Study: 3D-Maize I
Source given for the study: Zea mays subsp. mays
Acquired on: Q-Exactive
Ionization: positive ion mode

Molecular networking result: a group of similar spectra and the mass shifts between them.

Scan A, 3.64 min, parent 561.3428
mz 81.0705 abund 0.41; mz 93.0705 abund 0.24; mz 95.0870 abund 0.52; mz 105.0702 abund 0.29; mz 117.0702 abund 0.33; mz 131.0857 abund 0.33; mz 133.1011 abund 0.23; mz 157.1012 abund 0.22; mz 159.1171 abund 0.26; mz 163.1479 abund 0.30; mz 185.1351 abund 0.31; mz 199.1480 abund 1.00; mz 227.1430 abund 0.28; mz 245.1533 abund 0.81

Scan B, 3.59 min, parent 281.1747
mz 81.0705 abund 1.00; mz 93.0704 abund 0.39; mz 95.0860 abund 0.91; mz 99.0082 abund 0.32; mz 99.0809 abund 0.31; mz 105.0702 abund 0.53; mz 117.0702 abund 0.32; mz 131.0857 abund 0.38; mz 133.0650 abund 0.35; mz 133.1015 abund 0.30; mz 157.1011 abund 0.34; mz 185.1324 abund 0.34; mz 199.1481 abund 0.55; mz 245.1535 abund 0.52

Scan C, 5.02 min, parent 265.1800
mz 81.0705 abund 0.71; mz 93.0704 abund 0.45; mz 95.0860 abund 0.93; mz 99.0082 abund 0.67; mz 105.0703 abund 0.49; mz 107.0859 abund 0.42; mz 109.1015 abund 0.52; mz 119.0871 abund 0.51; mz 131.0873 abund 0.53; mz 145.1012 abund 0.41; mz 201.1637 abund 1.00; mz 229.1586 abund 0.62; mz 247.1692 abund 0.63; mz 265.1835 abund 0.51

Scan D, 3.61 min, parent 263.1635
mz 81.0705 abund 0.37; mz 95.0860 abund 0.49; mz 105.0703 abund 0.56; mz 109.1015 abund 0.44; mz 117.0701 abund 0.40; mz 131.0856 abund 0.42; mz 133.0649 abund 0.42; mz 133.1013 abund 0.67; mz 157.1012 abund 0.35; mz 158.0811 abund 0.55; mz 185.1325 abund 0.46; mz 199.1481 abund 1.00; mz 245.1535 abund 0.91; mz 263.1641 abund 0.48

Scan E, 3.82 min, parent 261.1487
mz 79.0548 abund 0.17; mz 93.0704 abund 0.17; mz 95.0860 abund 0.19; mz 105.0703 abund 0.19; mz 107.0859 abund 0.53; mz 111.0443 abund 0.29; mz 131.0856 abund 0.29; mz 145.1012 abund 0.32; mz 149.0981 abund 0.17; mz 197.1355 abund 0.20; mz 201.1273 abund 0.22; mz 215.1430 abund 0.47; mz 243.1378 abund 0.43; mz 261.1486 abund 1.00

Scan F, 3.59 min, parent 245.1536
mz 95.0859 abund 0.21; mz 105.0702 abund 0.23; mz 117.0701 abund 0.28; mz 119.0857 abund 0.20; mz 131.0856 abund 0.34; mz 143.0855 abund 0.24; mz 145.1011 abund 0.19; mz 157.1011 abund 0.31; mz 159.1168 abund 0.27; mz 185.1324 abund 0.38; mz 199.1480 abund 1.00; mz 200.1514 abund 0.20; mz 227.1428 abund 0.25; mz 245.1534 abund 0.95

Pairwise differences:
A - D: 298.1794 (+C16H26O5)
D - F: 18.0098 (+H2O)
C - D: 2.0165 (+H2)
B - D: 18.0112 (+H2O)
D - E: 2.0148 (+H2)

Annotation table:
D: [M+H-H2O]+ of 12,15-dihydroxy-7-methyl-8-oxabicyclo[11.3.0]hexadeca-2,10-dien-9-one (C16H24O4); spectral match. CC1CCCC=CC2CC(O)CC2C(O)C=CC(=O)O1
A: Peaks explained: 199.1480 C15H19+, 81.0705 C6H9+. Composition C32H49O8+; not identified further. Estimated probability 1.00.
F: Fragment formulas: 199.1480 C15H19+, 185.1324 C14H17+. Composition C16H21O2+; not identified further. May be an in-source fragment. Estimated probability 1.00.
C: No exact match. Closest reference: 12,15-dihydroxy-7-methyl-8-oxabicyclo[11.3.0]hexadeca-2,10-dien-9-one, CC1CCCC=CC2CC(O)CC2C(O)C=CC(=O)O1 ([M+H-H2O]+ 263.1642), shifted by +2.0157 (+H2). (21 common, 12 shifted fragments) Ion formula C16H25O3+. Most simply two more hydrogens (a reduced form), position undetermined. The formula is firmer than the structure.
B: Level 2: 12,15-dihydroxy-7-methyl-8-oxabicyclo[11.3.0]hexadeca-2,10-dien-9-one | C16H24O4 | [M+H]+ | CC1CCCC=CC2CC(O)CC2C(O)C=CC(=O)O1
E: Fragments: 243.1378 C16H19O2+, 215.1430 C15H19O+, 107.0859 C8H11+. Composition C16H21O3+; not identified further. Estimated probability 1.00.
